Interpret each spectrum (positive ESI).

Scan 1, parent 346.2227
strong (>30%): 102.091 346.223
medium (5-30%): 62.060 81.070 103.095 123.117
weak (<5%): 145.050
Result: Ion C17H32NO6+, likely [M+H]+ of C17H31NO6; structure open. RT 1.1 min.
Structure candidates for C17H31NO6 [M+H]+, most likely first: CC1(C)CC(OC(=O)CCC(=O)OCCO)CC(C)(C)N1CCO (in silico), p=16% | CC1(C)CC(OCCOC(=O)CCC(=O)O)CC(C)(C)N1CCO (in silico), p=5% | not listed, p=79%

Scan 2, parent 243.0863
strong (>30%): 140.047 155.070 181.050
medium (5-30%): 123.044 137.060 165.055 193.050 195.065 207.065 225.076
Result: Ion C11H15O6+, likely [M+H]+ of C11H14O6; structure open. Likely class: Organooxygen compounds. RT 1.1 min.
Structure candidates for C11H14O6 [M+H]+, most likely first: 2,3-dihydroxy-1-(4-hydroxy-3,5-dimethoxyphenyl)propan-1-one, COc1cc(C(=O)C(O)CO)cc(OC)c1O, p=48% | methyl 2-hydroxy-2-(4-hydroxy-3,5-dimethoxyphenyl)acetate, COC(=O)C(O)c1cc(OC)c(O)c(OC)c1, p=4% | not listed, p=48%

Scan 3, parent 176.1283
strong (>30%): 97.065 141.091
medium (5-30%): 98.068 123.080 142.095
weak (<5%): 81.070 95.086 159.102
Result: Ion C8H18NO3+, likely [M+NH4]+ of C8H14O3; structure open. RT 1.1 min.
Structure candidates for C8H14O3 [M+NH4]+, most likely first: 5-ethyl-5-[(1R)-1-hydroxyethyl]oxolan-2-one, CCC1(C(C)O)CCC(=O)O1, p=5% | 4-ethyl-5-oxohexanoic acid, CCC(CCC(=O)O)C(C)=O, p=5% | 6-(1-hydroxyethyl)-5-methyloxan-2-one, CC(O)C1OC(=O)CCC1C, p=4% | not listed, p=86%

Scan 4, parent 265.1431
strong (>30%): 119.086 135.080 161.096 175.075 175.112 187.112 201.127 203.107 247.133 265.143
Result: Composition C15H21O4+; not identified further. RT 1.5 min.

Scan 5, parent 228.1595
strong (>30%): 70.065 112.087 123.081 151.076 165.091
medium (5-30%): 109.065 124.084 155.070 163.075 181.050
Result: Composition C12H22NO3+; not identified further. RT 1.3 min.

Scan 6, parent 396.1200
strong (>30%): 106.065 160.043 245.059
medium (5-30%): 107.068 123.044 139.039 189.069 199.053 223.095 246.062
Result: Ion C17H22N3O6S+, likely [M+H]+ of C17H21N3O6S; structure open. Likely class: Carboxylic acids and derivatives. RT 1.4 min.
Structure candidates for C17H21N3O6S [M+H]+, most likely first: CC1(C)SC(C(NC(=O)C(N)c2ccccc2)C(=O)O)N(C=O)C1C(=O)O, p=29% | CC1(C)SC(C(NC(=O)C(NC=O)c2ccccc2)C(=O)O)NC1C(=O)O (in silico), p=6% | not listed, p=65%

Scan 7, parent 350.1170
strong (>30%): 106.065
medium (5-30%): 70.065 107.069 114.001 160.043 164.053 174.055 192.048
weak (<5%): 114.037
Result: Ampicillin, C16H19N3O4S, [M+H]+, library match (level 2). SMILES CC1(C)SC2C(NC(=O)C(N)c3ccccc3)C(=O)N2C1C(=O)O Stereochemistry is not determined. Compound class: Organoheterocyclic compounds > Lactams. RT 1.4 min.

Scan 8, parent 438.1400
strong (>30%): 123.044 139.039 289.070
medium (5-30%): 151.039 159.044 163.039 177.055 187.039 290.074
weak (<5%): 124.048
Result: Ion C20H24NO10+, likely [M+NH4]+ of C20H20O10; structure open. Likely class: Flavonoids. RT 1.4 min.

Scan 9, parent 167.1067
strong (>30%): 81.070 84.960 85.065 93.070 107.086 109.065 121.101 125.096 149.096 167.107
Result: Composition C10H15O2+; not identified further. RT 1.2 min.

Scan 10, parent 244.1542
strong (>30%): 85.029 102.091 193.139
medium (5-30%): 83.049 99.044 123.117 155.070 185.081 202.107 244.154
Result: Lipid: CAR 5:1 (C12H21NO4, [M+H]+). RT 1.2 min.

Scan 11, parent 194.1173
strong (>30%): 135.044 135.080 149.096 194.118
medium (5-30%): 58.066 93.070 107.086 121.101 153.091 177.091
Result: Composition C11H16NO2+; not identified further. RT 1.3 min.

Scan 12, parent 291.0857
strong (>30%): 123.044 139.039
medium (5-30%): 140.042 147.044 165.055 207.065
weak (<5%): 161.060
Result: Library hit: epicatechin; C15H14O6; [M+H]+; Oc1cc(O)c2c(c1)OC(c1ccc(O)c(O)c1)C(O)C2. Could also be 3`,4,4`,5,7-Pentahydroxyflavan (Oc1cc(O)c2c(c1)OC(c1ccc(O)c(O)c1)CC2O). Class: Phenylpropanoids and polyketides / Flavonoids. RT 1.4 min.

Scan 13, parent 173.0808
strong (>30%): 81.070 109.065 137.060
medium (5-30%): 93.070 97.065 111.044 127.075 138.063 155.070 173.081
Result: Composition C8H13O4+; not identified further. RT 1.2 min.

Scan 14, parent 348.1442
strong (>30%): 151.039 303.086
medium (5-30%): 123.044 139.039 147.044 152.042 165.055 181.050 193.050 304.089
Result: Composition C18H22NO6+; not identified further. Likely class: Flavonoids. RT 1.2 min.

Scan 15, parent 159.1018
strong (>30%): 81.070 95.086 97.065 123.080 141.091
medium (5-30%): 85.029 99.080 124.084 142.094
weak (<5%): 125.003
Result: Ion C8H15O3+, likely [M+H]+ of C8H14O3; structure open. RT 1.3 min.

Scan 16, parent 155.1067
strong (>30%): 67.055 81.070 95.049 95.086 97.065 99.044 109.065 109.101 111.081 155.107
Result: Composition C9H15O2+; not identified further. RT 1.3 min.

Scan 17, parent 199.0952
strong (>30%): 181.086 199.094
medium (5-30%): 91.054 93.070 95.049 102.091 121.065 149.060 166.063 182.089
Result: Composition C10H15O4+; not identified further. RT 1.4 min.

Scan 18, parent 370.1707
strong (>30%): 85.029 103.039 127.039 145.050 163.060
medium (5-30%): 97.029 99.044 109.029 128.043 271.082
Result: Ion C14H28NO10+, likely [M+NH4]+ of C14H24O10; structure open. Likely class: Saccharolipids. RT 1.1 min.
Structure candidates for C14H24O10 [M+NH4]+, most likely first: CCOC1OC(COC(=O)CC(C)(O)CC(=O)O)C(O)C(O)C1O, p=23% | CCOC1OC(CO)C(OC(=O)CC(C)(O)CC(=O)O)C(O)C1O, p=7% | not listed, p=70%

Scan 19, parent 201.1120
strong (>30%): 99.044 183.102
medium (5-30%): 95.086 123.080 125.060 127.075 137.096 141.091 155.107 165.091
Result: Ion C10H17O4+, likely [M+H]+ of C10H16O4; structure open. RT 1.4 min.
Structure candidates for C10H16O4 [M+H]+, most likely first: 6,9-dioxo-decanoic acid, CC(=O)CCC(=O)CCCCC(=O)O, p=31% | not listed, p=69%

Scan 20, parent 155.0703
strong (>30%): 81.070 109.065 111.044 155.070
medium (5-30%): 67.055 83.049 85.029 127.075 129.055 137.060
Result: Composition C8H11O3+; not identified further. RT 1.2 min.

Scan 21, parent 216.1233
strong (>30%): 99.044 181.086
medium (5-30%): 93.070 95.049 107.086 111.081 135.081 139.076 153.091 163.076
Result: Composition C10H18NO4+; not identified further. RT 1.3 min.

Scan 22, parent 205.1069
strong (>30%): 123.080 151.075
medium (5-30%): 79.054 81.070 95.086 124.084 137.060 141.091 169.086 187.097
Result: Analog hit: Hydroxysebacic acid | O=C(O)CCCCCCC(O)CC(=O)O | [M+H]+ | delta -14.0157 | -CH2. So [M+H]+ of C9H16O5. Treat the relationship as a lead only. RT 1.4 min.

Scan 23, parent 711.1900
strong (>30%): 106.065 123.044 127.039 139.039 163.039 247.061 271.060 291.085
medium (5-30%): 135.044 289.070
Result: Ion C35H35O16+, likely [M+H]+ of C35H34O16; structure open. Likely class: Flavonoids. RT 1.4 min.
Structure candidates for C35H34O16 [M+H]+, most likely first: Oc1cc(O)c2c(c1)OC(c1ccc(O)c(O)c1)C(OC1OCC(O)C(O)C1O)C2c1c(O)cc(O)c2c1OC(c1ccc(O)c(O)c1)C(O)C2 (in silico), p=16% | Oc1cc(O)c2c(c1)OC(c1ccc(O)c(O)c1)C(O)C2c1c(OC2OCC(O)C(O)C2O)cc(O)c2c1OC(c1ccc(O)c(O)c1)C(O)C2, p=6% | not listed, p=78%

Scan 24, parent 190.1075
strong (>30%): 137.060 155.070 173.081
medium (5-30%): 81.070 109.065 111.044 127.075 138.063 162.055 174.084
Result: Composition C8H16NO4+; not identified further. RT 1.2 min.

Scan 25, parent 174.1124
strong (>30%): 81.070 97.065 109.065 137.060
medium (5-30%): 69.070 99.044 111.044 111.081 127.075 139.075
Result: Ion C8H16NO3+, likely [M+NH4]+ of C8H12O3; structure open. RT 1.2 min.

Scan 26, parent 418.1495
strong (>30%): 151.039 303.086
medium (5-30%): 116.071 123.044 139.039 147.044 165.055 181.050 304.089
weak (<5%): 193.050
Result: Ion C21H24NO8+, likely [M+H]+ of C21H23NO8; structure open. Likely class: Flavonoids. RT 1.5 min.
Structure candidates for C21H23NO8 [M+H]+, most likely first: O=C(O)C1CCCN1Cc1c(O)cc(O)c2c1OC(c1ccc(O)c(O)c1)C(O)C2 (in silico), p=17% | not listed, p=83%

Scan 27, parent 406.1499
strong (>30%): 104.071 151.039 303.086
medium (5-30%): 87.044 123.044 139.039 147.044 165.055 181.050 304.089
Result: Ion C20H24NO8+, likely [M+H]+ of C20H23NO8; structure open. Likely class: Flavonoids. RT 1.4 min.
Structure candidates for C20H23NO8 [M+H]+, most likely first: O=C(O)CCCNCc1c(O)cc(O)c2c1OC(c1ccc(O)c(O)c1)C(O)C2 (in silico), p=20% | not listed, p=80%

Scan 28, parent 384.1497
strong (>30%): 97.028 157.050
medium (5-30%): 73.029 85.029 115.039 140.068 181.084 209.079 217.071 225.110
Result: Ion C14H26NO11+, likely [M+NH4]+ of C14H22O11; structure open. Likely class: Organooxygen compounds. RT 1.1 min.

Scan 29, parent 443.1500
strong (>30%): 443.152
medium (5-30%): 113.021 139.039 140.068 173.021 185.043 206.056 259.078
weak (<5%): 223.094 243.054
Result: Ion C18H28NaO11+, likely [M+Na]+ of C18H28O11; structure open. RT 1.4 min.

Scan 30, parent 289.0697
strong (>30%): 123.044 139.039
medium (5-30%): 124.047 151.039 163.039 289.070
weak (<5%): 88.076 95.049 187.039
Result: Composition C15H13O6+; not identified further. RT 1.4 min.

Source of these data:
Organism: Homo sapiens
Acquired on: Q Exactive
This injection: time: day 2; method: C18 reverse phase, positive ESI, Q Exactive; material: oral cavity swab; extract: ethanol-water (9:1)
Keywords: SEED, untargeted metabolomics, fecal
